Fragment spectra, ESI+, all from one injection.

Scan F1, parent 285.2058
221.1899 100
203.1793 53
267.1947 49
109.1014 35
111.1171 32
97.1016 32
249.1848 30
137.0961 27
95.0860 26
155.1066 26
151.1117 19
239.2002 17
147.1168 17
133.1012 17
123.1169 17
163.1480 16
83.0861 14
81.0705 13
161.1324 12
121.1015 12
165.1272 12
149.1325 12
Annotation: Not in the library, but it fragments like Dodecanedioic acid (O=C(O)CCCCCCCCCCC(=O)O) offset by +54.0470 = +C4H6. (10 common, 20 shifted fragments) So [M+H]+ of C16H28O4. The formula is firmer than the structure. Elutes at 9.3 min.
Peak assignments: 81.0705: C6H9+ | 83.0861: C6H11+ | 95.0860: C7H11+ loss of C9H18O4 | 97.1016: C7H13+ loss of C9H16O4 | 109.1014: C8H13+ loss of C8H16O4 | 111.1171: C8H15+ loss of C8H14O4 | 121.1015: C9H13+ loss of C7H16O4 | 123.1169: C9H15+ loss of C7H14O4 | 133.1012: C10H13+ loss of C6H16O4 | 137.0961: C9H13O+ loss of C7H16O3 | 147.1168: C11H15+ loss of C5H14O4 | 149.1325: C11H17+ loss of C5H12O4 | 151.1117: C10H15O+ loss of C6H14O3 | 155.1066: C9H15O2+ loss of C7H14O2 | 163.1480: C12H19+ loss of C4H10O4 | 165.1272: C11H17O+ loss of C5H12O3 | 203.1793: C15H23+ loss of CH6O4 | 221.1899: C15H25O+ loss of CH2O2 + H2O | 239.2002: C15H27O2+ loss of CH2O2 | 249.1848: C16H25O2+ loss of 2 H2O | 267.1947: C16H27O3+ loss of H2O

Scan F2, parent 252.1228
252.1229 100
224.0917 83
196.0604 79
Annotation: Composition C13H18NO4+; not identified further. Likely class: Pyridines and derivatives. Confidence 1.00. Elutes at 9.0 min.
Peak assignments: 196.0604: C9H10NO4+ loss of C4H8 | 224.0917: C11H14NO4+ loss of C2H4 | 252.1229: C13H18NO4+ (precursor)

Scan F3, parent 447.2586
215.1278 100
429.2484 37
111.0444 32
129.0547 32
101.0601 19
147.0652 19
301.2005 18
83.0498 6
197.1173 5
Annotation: Ion C22H39O9+, likely [M+H]+ of C22H38O9; structure open. Likely class: Carboxylic acids and derivatives. Confidence 0.96. Elutes at 8.9 min.
Peak assignments: 83.0498: C5H7O+ | 101.0601: C5H9O2+ | 111.0444: C6H7O2+ | 129.0547: C6H9O3+ | 147.0652: C6H11O4+ | 197.1173: C11H17O3+ | 215.1278: C11H19O4+ | 301.2005: C16H29O5+ loss of C6H10O4 | 429.2484: C22H37O8+ loss of H2O

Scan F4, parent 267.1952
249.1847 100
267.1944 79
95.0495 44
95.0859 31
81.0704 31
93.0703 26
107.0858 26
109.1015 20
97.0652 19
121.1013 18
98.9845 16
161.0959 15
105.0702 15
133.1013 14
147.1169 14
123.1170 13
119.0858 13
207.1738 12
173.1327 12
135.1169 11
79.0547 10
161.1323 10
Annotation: Composition C16H27O3+; not identified further. Confidence 1.00. Elutes at 9.1 min.
Peak assignments: 79.0547: C6H7+ loss of C10H20O3 | 81.0704: C6H9+ loss of C10H18O3 | 93.0703: C7H9+ loss of C9H18O3 | 95.0495: C6H7O+ loss of C10H20O2 | 95.0859: C7H11+ loss of C9H16O3 | 97.0652: C6H9O+ loss of C10H18O2 | 105.0702: C8H9+ loss of C8H18O3 | 107.0858: C8H11+ loss of C8H16O3 | 109.1015: C8H13+ loss of C8H14O3 | 119.0858: C9H11+ loss of C7H16O3 | 121.1013: C9H13+ loss of C7H14O3 | 123.1170: C9H15+ loss of C7H12O3 | 133.1013: C10H13+ loss of C6H14O3 | 135.1169: C10H15+ loss of C6H12O3 | 147.1169: C11H15+ loss of C5H12O3 | 161.1323: C12H17+ loss of C4H10O3 | 173.1327: C13H17+ loss of C3H10O3 | 207.1738: C14H23O+ loss of C2H4O2 | 249.1847: C16H25O2+ loss of H2O | 267.1944: C16H27O3+ (precursor)

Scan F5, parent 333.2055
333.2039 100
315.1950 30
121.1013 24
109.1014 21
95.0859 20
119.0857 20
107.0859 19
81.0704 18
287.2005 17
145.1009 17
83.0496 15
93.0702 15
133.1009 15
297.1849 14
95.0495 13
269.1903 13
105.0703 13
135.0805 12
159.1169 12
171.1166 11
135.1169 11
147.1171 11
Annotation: No annotation. Elutes at 9.1 min.

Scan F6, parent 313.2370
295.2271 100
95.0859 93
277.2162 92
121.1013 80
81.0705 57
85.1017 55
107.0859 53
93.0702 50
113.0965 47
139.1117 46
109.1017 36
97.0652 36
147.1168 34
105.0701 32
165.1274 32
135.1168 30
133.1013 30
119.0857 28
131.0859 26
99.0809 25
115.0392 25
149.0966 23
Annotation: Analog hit: FA 18:2;O3 | [M+H-H2O]+ | delta +2.0157 | +H2. 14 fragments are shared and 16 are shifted. Ion formula C18H33O4+. The scaffold is a hypothesis. Elutes at 9.0 min.
Peak assignments: 81.0705: C6H9+ | 85.1017: C6H13+ | 93.0702: C7H9+ | 95.0859: C7H11+ | 97.0652: C6H9O+ | 99.0809: C6H11O+ | 105.0701: C8H9+ | 107.0859: C8H11+ | 109.1017: C8H13+ | 113.0965: C7H13O+ | 119.0857: C9H11+ loss of C9H22O4 | 121.1013: C9H13+ loss of C9H20O4 | 131.0859: C10H11+ loss of C8H22O4 | 133.1013: C10H13+ loss of C8H20O4 | 135.1168: C10H15+ loss of C8H18O4 | 139.1117: C9H15O+ loss of C9H18O3 | 147.1168: C11H15+ loss of C7H18O4 | 149.0966: C10H13O+ loss of C8H20O3 | 165.1274: C11H17O+ loss of C7H16O3 | 277.2162: C18H29O2+ loss of 2 H2O | 295.2271: C18H31O3+ loss of H2O

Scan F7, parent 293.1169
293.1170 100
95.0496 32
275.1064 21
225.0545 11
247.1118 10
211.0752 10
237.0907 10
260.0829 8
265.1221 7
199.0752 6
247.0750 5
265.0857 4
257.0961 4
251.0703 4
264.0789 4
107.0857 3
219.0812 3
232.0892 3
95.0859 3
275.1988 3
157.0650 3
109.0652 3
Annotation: Composition C19H17O3+; not identified further. Confidence 1.00. Elutes at 9.1 min.
Peak assignments: 95.0496: C6H7O+ loss of C13H10O2 | 95.0859: C7H11+ loss of C12H6O3 | 107.0857: C8H11+ loss of C11H6O3 | 109.0652: C7H9O+ loss of C12H8O2 | 157.0650: C11H9O+ loss of C8H8O2 | 199.0752: C13H11O2+ loss of C6H6O | 211.0752: C14H11O2+ loss of C5H6O | 219.0812: C16H11O+ loss of C3H6O2 | 225.0545: C14H9O3+ loss of C5H8 | 237.0907: C16H13O2+ loss of C3H4O | 247.0750: C17H11O2+ loss of C2H6O | 247.1118: C18H15O+ loss of CH2O2 | 251.0703: C16H11O3+ loss of C3H6 | 257.0961: C19H13O+ loss of 2 H2O | 260.0829: C18H12O2+• | 264.0789: C17H12O3+• | 265.0857: C17H13O3+ loss of C2H4 | 265.1221: C18H17O2+ loss of CO | 275.1064: C19H15O2+ loss of H2O | 293.1170: C19H17O3+ (precursor)

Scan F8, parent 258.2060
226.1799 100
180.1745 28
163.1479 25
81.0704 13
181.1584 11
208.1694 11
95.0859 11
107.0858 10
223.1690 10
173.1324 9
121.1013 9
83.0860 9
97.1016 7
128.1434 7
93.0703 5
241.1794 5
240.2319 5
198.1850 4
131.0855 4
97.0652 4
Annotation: Composition C14H28NO3+; not identified further. Likely class: Fatty Acyls. Confidence 1.00. Elutes at 9.1 min.
Peak assignments: 81.0704: C6H9+ loss of C8H19NO3 | 83.0860: C6H11+ loss of C8H17NO3 | 93.0703: C7H9+ loss of C7H19NO3 | 95.0859: C7H11+ loss of C7H17NO3 | 97.0652: C6H9O+ loss of C8H19NO2 | 97.1016: C7H13+ loss of C7H15NO3 | 107.0858: C8H11+ loss of C6H17NO3 | 121.1013: C9H13+ loss of C5H15NO3 | 128.1434: C8H18N+ loss of C6H10O3 | 131.0855: C10H11+ loss of C4H17NO3 | 163.1479: C12H19+ loss of C2H9NO3 | 173.1324: C13H17+ loss of CH11NO3 | 180.1745: C12H22N+ loss of C2H6O3 | 181.1584: C12H21O+ loss of C2H7NO2 | 198.1850: C12H24NO+ loss of C2H4O2 | 208.1694: C13H22NO+ loss of CH6O2 | 223.1690: C14H23O2+ loss of H2O + NH3 | 226.1799: C13H24NO2+ loss of CH4O | 241.1794: C14H25O3+ loss of NH3

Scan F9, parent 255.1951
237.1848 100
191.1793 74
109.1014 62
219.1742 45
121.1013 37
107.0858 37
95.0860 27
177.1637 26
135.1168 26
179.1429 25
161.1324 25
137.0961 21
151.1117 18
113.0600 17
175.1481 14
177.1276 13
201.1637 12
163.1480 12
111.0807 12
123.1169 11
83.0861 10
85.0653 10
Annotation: Composition C15H27O3+; not identified further. Confidence 1.00. Elutes at 9.3 min.
Peak assignments: 83.0861: C6H11+ loss of C9H16O3 | 85.0653: C5H9O+ loss of C10H18O2 | 95.0860: C7H11+ loss of C8H16O3 | 107.0858: C8H11+ loss of C7H16O3 | 109.1014: C8H13+ loss of C7H14O3 | 111.0807: C7H11O+ loss of C8H16O2 | 113.0600: C6H9O2+ loss of C9H18O | 121.1013: C9H13+ loss of C6H14O3 | 123.1169: C9H15+ loss of C6H12O3 | 135.1168: C10H15+ loss of C5H12O3 | 137.0961: C9H13O+ loss of C6H14O2 | 151.1117: C10H15O+ loss of C5H12O2 | 161.1324: C12H17+ loss of C3H10O3 | 163.1480: C12H19+ loss of C3H8O3 | 175.1481: C13H19+ loss of C2H8O3 | 177.1276: C12H17O+ loss of C3H10O2 | 177.1637: C13H21+ loss of C2H6O3 | 179.1429: C12H19O+ loss of C3H8O2 | 191.1793: C14H23+ loss of CH2O2 + H2O | 201.1637: C15H21+ loss of 3 H2O | 219.1742: C15H23O+ loss of 2 H2O | 237.1848: C15H25O2+ loss of H2O

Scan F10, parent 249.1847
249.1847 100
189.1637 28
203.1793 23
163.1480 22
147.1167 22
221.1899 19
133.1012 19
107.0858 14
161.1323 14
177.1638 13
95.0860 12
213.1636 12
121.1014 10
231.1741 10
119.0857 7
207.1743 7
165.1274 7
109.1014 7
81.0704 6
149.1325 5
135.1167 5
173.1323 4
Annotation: Composition C16H25O2+; not identified further. Confidence 1.00. Elutes at 8.9 min.
Peak assignments: 81.0704: C6H9+ loss of C10H16O2 | 95.0860: C7H11+ loss of C9H14O2 | 107.0858: C8H11+ loss of C8H14O2 | 109.1014: C8H13+ loss of C8H12O2 | 119.0857: C9H11+ loss of C7H14O2 | 121.1014: C9H13+ loss of C7H12O2 | 133.1012: C10H13+ loss of C6H12O2 | 135.1167: C10H15+ loss of C6H10O2 | 147.1167: C11H15+ loss of C5H10O2 | 149.1325: C11H17+ loss of C5H8O2 | 161.1323: C12H17+ loss of C4H8O2 | 163.1480: C12H19+ loss of C4H6O2 | 165.1274: C11H17O+ loss of C5H8O | 173.1323: C13H17+ loss of C3H8O2 | 177.1638: C13H21+ loss of C3H4O2 | 189.1637: C14H21+ loss of C2H4O2 | 203.1793: C15H23+ loss of CH2O2 | 207.1743: C14H23O+ loss of C2H2O | 213.1636: C16H21+ loss of 2 H2O | 221.1899: C15H25O+ loss of CO | 231.1741: C16H23O+ loss of H2O | 249.1847: C16H25O2+ (precursor)

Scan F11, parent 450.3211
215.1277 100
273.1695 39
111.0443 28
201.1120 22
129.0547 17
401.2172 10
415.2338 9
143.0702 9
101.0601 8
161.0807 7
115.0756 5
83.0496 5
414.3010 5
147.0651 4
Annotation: Composition C26H44NO5+; not identified further. Likely class: Steroids and steroid derivatives. Confidence 0.98. Elutes at 9.2 min.
Peak assignments: 83.0496: C5H7O+ | 101.0601: C5H9O2+ | 111.0443: C6H7O2+ | 115.0756: C6H11O2+ | 129.0547: C6H9O3+ | 143.0702: C7H11O3+ | 147.0651: C6H11O4+ | 161.0807: C7H13O4+ | 201.1120: C10H17O4+ | 215.1277: C11H19O4+ | 273.1695: C14H25O5+ loss of C12H19N | 414.3010: C26H40NO3+ loss of 2 H2O

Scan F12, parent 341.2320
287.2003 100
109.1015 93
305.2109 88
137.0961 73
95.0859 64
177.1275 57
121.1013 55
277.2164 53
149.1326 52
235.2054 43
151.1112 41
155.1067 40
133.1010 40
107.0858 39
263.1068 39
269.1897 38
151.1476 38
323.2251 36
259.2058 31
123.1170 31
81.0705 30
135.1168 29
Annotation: Composition C19H33O5+; not identified further. Confidence 0.92. Elutes at 9.2 min.
Peak assignments: 81.0705: C6H9+ | 95.0859: C7H11+ | 107.0858: C8H11+ | 109.1015: C8H13+ | 121.1013: C9H13+ | 123.1170: C9H15+ | 133.1010: C10H13+ | 135.1168: C10H15+ | 137.0961: C9H13O+ | 149.1326: C11H17+ loss of C8H16O5 | 151.1112: C10H15O+ loss of C9H18O4 | 151.1476: C11H19+ loss of C8H14O5 | 155.1067: C9H15O2+ loss of C10H18O3 | 177.1275: C12H17O+ loss of C7H16O4 | 235.2054: C16H27O+ loss of C3H6O4 | 259.2058: C18H27O+ loss of CH6O4 | 269.1897: C19H25O+ loss of H8O4 | 277.2164: C18H29O2+ loss of CH2O2 + H2O | 287.2003: C19H27O2+ loss of 3 H2O | 305.2109: C19H29O3+ loss of 2 H2O

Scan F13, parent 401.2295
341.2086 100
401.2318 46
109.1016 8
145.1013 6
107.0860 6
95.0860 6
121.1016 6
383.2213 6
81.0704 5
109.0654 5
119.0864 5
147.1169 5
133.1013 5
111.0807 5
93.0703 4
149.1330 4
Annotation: Ion C22H34NaO5+, likely [M+Na]+ of C22H34O5; structure open. Confidence 0.94. Elutes at 9.1 min.
Peak assignments: 81.0704: C6H9+ | 93.0703: C7H9+ | 95.0860: C7H11+ | 107.0860: C8H11+ | 109.0654: C7H9O+ | 109.1016: C8H13+ | 111.0807: C7H11O+ | 119.0864: C9H11+ | 121.1016: C9H13+ | 133.1013: C10H13+ | 145.1013: C11H13+ | 147.1169: C11H15+ | 149.1330: C11H17+ | 341.2086: C20H30NaO3+ loss of C2H4O2 | 401.2318: C22H34NaO5+ (precursor)

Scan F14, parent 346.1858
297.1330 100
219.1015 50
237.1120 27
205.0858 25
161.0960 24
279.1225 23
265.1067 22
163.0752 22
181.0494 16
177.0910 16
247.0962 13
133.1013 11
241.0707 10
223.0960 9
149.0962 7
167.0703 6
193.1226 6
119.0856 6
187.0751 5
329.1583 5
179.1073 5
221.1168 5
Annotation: Ion C16H28NO7+, likely [M+NH4]+ of C16H24O7; structure open. Confidence 0.99. Elutes at 9.0 min.
Peak assignments: 119.0856: C9H11+ | 133.1013: C10H13+ | 149.0962: C10H13O+ loss of C6H15NO6 | 161.0960: C11H13O+ loss of C5H15NO6 | 163.0752: C10H11O2+ loss of C6H17NO5 | 167.0703: C9H11O3+ loss of C7H17NO4 | 177.0910: C11H13O2+ loss of C5H15NO5 | 179.1073: C11H15O2+ loss of C5H13NO5 | 181.0494: C9H9O4+ loss of C7H19NO3 | 187.0751: C12H11O2+ loss of C4H17NO5 | 193.1226: C12H17O2+ loss of C4H11NO5 | 219.1015: C13H15O3+ loss of C3H13NO4 | 221.1168: C13H17O3+ loss of C3H11NO4 | 237.1120: C13H17O4+ loss of C3H11NO3 | 247.0962: C14H15O4+ loss of C2H13NO3 | 265.1067: C14H17O5+ loss of C2H11NO2 | 279.1225: C15H19O5+ loss of CH9NO2 | 297.1330: C15H21O6+ loss of CH7NO

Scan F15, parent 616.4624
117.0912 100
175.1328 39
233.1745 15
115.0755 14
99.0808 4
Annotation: PPG (10), CC(O)COC(C)COC(C)COC(C)COC(C)COC(C)COC(C)COC(C)COC(C)COC(C)CO or a close isomer (C30H62O11, [M+NH4]+). Likely class: Organooxygen compounds. Confidence 0.95. Elutes at 9.1 min.
Ranked candidates for C30H62O11 [M+NH4]+: 0.48 PPG (10), CC(O)COC(C)COC(C)COC(C)COC(C)COC(C)COC(C)COC(C)COC(C)COC(C)CO | 0.10 CC(O)COC(C)COC(C)COC(C)COC(C)COCC(C)OCC(C)OCC(C)OCC(C)OCC(C)O | 0.42 not listed
Peak assignments: 99.0808: C6H11O+ | 115.0755: C6H11O2+ | 117.0912: C6H13O2+ | 175.1328: C9H19O3+ | 233.1745: C12H25O4+

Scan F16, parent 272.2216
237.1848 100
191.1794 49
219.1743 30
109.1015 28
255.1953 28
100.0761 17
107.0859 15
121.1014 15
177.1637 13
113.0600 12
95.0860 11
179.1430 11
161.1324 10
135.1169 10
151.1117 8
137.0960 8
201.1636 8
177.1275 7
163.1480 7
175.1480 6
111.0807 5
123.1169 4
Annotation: Composition C15H30NO3+; not identified further. Confidence 1.00. Elutes at 9.2 min.
Peak assignments: 95.0860: C7H11+ loss of C8H19NO3 | 107.0859: C8H11+ loss of C7H19NO3 | 109.1015: C8H13+ loss of C7H17NO3 | 111.0807: C7H11O+ loss of C8H19NO2 | 113.0600: C6H9O2+ loss of C9H21NO | 121.1014: C9H13+ loss of C6H17NO3 | 123.1169: C9H15+ loss of C6H15NO3 | 135.1169: C10H15+ loss of C5H15NO3 | 137.0960: C9H13O+ loss of C6H17NO2 | 161.1324: C12H17+ loss of C3H13NO3 | 163.1480: C12H19+ loss of C3H11NO3 | 175.1480: C13H19+ loss of C2H11NO3 | 177.1275: C12H17O+ loss of C3H13NO2 | 177.1637: C13H21+ loss of C2H9NO3 | 179.1430: C12H19O+ loss of C3H11NO2 | 191.1794: C14H23+ loss of CH7NO3 | 201.1636: C15H21+ loss of H9NO3 | 219.1743: C15H23O+ loss of 2 H2O + NH3 | 237.1848: C15H25O2+ loss of H2O + NH3 | 255.1953: C15H27O3+ loss of NH3

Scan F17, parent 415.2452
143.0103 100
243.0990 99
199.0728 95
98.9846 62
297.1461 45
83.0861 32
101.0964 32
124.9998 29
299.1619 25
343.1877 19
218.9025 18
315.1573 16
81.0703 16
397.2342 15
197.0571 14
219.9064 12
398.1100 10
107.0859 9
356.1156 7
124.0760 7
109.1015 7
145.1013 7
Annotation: C18H39O8P, [M+H]+: O(CCOCCC(C)O)P(=O)(OCCOCCCC)OCCOCCCC or an isomer (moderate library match). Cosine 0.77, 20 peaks. Elutes at 9.1 min.
Peak assignments: 81.0703: C6H9+ | 83.0861: C6H11+ | 98.9846: H4O4P+ | 101.0964: C6H13O+ | 124.9998: C2H6O4P+ | 143.0103: C2H8O5P+ | 197.0571: C6H14O5P+ | 199.0728: C6H16O5P+ | 243.0990: C8H20O6P+ loss of C10H20O2 | 297.1461: C12H26O6P+ loss of C6H14O2 | 299.1619: C12H28O6P+ loss of C6H12O2 | 315.1573: C12H28O7P+ loss of C6H12O | 343.1877: C14H32O7P+ loss of C4H8O | 397.2342: C18H38O7P+ loss of H2O

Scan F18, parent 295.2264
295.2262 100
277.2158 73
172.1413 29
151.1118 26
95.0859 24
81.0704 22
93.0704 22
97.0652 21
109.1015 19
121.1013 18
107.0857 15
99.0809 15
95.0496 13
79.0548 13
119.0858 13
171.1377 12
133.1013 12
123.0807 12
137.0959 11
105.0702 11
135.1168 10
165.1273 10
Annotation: Composition C18H31O3+; not identified further. Confidence 1.00. Elutes at 9.0 min.
Peak assignments: 79.0548: C6H7+ | 81.0704: C6H9+ | 93.0704: C7H9+ | 95.0496: C6H7O+ | 95.0859: C7H11+ | 97.0652: C6H9O+ loss of C12H22O2 | 99.0809: C6H11O+ loss of C12H20O2 | 105.0702: C8H9+ loss of C10H22O3 | 107.0857: C8H11+ loss of C10H20O3 | 109.1015: C8H13+ loss of C10H18O3 | 119.0858: C9H11+ loss of C9H20O3 | 121.1013: C9H13+ loss of C9H18O3 | 123.0807: C8H11O+ loss of C10H20O2 | 133.1013: C10H13+ loss of C8H18O3 | 135.1168: C10H15+ loss of C8H16O3 | 137.0959: C9H13O+ loss of C9H18O2 | 151.1118: C10H15O+ loss of C8H16O2 | 165.1273: C11H17O+ loss of C7H14O2 | 171.1377: C10H19O2+ loss of C8H12O | 277.2158: C18H29O2+ loss of H2O | 295.2262: C18H31O3+ (precursor)

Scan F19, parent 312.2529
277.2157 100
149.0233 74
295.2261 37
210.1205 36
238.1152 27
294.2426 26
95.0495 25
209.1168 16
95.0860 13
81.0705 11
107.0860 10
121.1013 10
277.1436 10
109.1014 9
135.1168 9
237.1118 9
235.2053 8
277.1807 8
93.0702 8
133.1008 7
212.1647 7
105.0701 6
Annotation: Composition C18H34NO3+; not identified further. Confidence 1.00. Elutes at 9.2 min.
Peak assignments: 81.0705: C6H9+ | 93.0702: C7H9+ | 95.0495: C6H7O+ | 95.0860: C7H11+ | 105.0701: C8H9+ | 107.0860: C8H11+ | 109.1014: C8H13+ | 121.1013: C9H13+ loss of C9H21NO3 | 133.1008: C10H13+ loss of C8H21NO3 | 135.1168: C10H15+ loss of C8H19NO3 | 212.1647: C12H22NO2+ loss of C6H12O | 235.2053: C16H27O+ loss of C2H7NO2 | 277.2157: C18H29O2+ loss of H2O + NH3 | 294.2426: C18H32NO2+ loss of H2O | 295.2261: C18H31O3+ loss of NH3

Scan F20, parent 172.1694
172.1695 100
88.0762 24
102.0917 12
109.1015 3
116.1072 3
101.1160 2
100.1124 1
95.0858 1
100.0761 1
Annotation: Ion C10H22NO+, likely [M+H]+ of C10H21NO; structure open. Confidence 1.00. Elutes at 9.0 min.
Ranked candidates for C10H21NO [M+H]+: 0.20 Decanamide, CCCCCCCCCC(N)=O | 0.80 not listed
Peak assignments: 88.0762: C4H10NO+ loss of C6H12 | 95.0858: C7H11+ loss of C3H11NO | 100.0761: C5H10NO+ loss of C5H12 | 100.1124: C6H14N+ loss of C4H8O | 102.0917: C5H12NO+ loss of C5H10 | 109.1015: C8H13+ loss of C2H9NO | 116.1072: C6H14NO+ loss of C4H8 | 172.1695: C10H22NO+ (precursor)

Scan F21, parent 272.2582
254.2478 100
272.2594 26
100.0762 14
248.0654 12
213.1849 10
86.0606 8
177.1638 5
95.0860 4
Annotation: Ion C16H34NO2+, likely [M+H]+ of C16H33NO2; structure open. Confidence 0.87. Elutes at 9.0 min.
Peak assignments: 86.0606: C4H8NO+ loss of C12H26O | 95.0860: C7H11+ loss of C9H23NO2 | 100.0762: C5H10NO+ loss of C11H24O | 177.1638: C13H21+ loss of C3H13NO2 | 213.1849: C13H25O2+ loss of C3H9N | 254.2478: C16H32NO+ loss of H2O | 272.2594: C16H34NO2+ (precursor)

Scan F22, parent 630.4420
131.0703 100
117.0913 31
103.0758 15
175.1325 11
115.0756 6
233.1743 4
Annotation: Ion C30H64NO12+, likely [M+NH4]+ of C30H60O12; structure open. Confidence 0.96. Elutes at 9.2 min.
Ranked candidates for C30H60O12 [M+NH4]+: 0.09 CC(O)COC(C)COC(C)COC(C)COC(C)COC(C)COC(C)COC(C)COC(C)COC(C)C(=O)O (in silico) | 0.06 CC(O)COC(C)COC(C)COC(C)COC(C)COC(C)COC(C)COC(C)COC(C)COCCC(=O)O | 0.85 not listed
Peak assignments: 103.0758: C5H11O2+ | 115.0756: C6H11O2+ | 117.0913: C6H13O2+ | 131.0703: C6H11O3+ | 175.1325: C9H19O3+ | 233.1743: C12H25O4+

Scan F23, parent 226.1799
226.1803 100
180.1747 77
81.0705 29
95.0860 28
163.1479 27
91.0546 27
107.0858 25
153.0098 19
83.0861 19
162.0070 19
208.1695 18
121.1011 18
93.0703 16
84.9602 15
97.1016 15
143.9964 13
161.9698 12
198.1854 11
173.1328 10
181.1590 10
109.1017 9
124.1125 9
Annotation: Composition C13H24NO2+; not identified further. Confidence 1.00. Elutes at 9.1 min.
Ranked candidates: 0.07 13-amino-13-oxotridecanoic acid, NC(=O)CCCCCCCCCCCC(=O)O as [M+H-H2O]+ (in silico) | 0.04 12-cyanododecanoic acid, N#CCCCCCCCCCCCC(=O)O as [M+H]+ | 0.89 not listed
Peak assignments: 81.0705: C6H9+ loss of C7H15NO2 | 83.0861: C6H11+ loss of C7H13NO2 | 91.0546: C7H7+ loss of C6H17NO2 | 93.0703: C7H9+ loss of C6H15NO2 | 95.0860: C7H11+ loss of C6H13NO2 | 97.1016: C7H13+ loss of C6H11NO2 | 107.0858: C8H11+ loss of C5H13NO2 | 109.1017: C8H13+ loss of C5H11NO2 | 121.1011: C9H13+ loss of C4H11NO2 | 124.1125: C8H14N+ loss of C5H10O2 | 163.1479: C12H19+ loss of CH5NO2 | 173.1328: C13H17+ loss of 2 H2O + NH3 | 180.1747: C12H22N+ loss of CH2O2 | 181.1590: C12H21O+ loss of CH3NO | 198.1854: C12H24NO+ loss of CO | 208.1695: C13H22NO+ loss of H2O | 226.1803: C13H24NO2+ (precursor)

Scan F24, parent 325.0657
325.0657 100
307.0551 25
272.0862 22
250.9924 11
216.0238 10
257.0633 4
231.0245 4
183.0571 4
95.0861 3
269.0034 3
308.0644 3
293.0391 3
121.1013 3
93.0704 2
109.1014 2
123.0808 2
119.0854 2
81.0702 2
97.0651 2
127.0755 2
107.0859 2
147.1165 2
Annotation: Ion C16H18ClO3S+, likely [M+H]+ of C16H17ClO3S; structure open. Confidence 0.93. Elutes at 9.1 min.
Peak assignments: 81.0702: C6H9+ | 93.0704: C7H9+ | 95.0861: C7H11+ | 97.0651: C6H9O+ | 107.0859: C8H11+ | 109.1014: C8H13+ | 119.0854: C9H11+ | 121.1013: C9H13+ | 123.0808: C8H11O+ | 127.0755: C7H11O2+ loss of C9H7ClOS | 147.1165: C11H15+ loss of C5H3ClO3S | 183.0571: C10H12ClO+ loss of C6H6O2S | 216.0238: C12H8O2S+• | 231.0245: C10H12ClO2S+ loss of C6H6O | 250.9924: C12H8ClO2S+ loss of C4H10O | 257.0633: C15H13O2S+ loss of CH5ClO | 269.0034: C12H10ClO3S+ loss of C4H8 | 272.0862: C16H16O2S+• | 293.0391: C15H14ClO2S+ loss of CH4O | 307.0551: C16H16ClO2S+ loss of H2O | 308.0644: C16H17ClO2S+• | 325.0657: C16H18ClO3S+ (precursor)

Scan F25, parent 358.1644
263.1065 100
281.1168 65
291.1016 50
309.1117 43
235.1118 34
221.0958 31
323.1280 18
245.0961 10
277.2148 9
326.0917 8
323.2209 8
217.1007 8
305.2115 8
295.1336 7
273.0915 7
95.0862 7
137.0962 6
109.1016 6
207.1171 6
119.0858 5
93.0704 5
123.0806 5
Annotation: Ion C20H24NO5+, likely [M+NH4]+ of C20H20O5; structure open. Confidence 0.99. Elutes at 9.0 min.
Peak assignments: 93.0704: C7H9+ | 95.0862: C7H11+ | 109.1016: C8H13+ | 119.0858: C9H11+ | 123.0806: C8H11O+ | 137.0962: C9H13O+ | 207.1171: C16H15+ loss of C4H9NO5 | 217.1007: C17H13+ loss of C3H11NO5 | 221.0958: C16H13O+ loss of C4H11NO4 | 235.1118: C17H15O+ loss of C3H9NO4 | 245.0961: C18H13O+ loss of C2H11NO4 | 263.1065: C18H15O2+ loss of C2H9NO3 | 273.0915: C19H13O2+ loss of CH11NO3 | 281.1168: C18H17O3+ loss of C2H7NO2 | 291.1016: C19H15O3+ loss of CH9NO2 | 295.1336: C19H19O3+ loss of CH5NO2 | 309.1117: C19H17O4+ loss of CH7NO | 323.1280: C20H19O4+ loss of H2O + NH3

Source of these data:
Source given for the study: environmental samples
Acquired on: Q Exactive
Study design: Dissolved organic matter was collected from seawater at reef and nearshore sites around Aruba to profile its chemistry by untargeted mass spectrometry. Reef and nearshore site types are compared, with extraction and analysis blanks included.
Method: C18 reverse phase, Q Exactive
Depth (m): 10
Extract: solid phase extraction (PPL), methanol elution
Material: seawater dissolved organic matter
Setting: nearshore
Study: DOM samples from Aruba 2019
Repository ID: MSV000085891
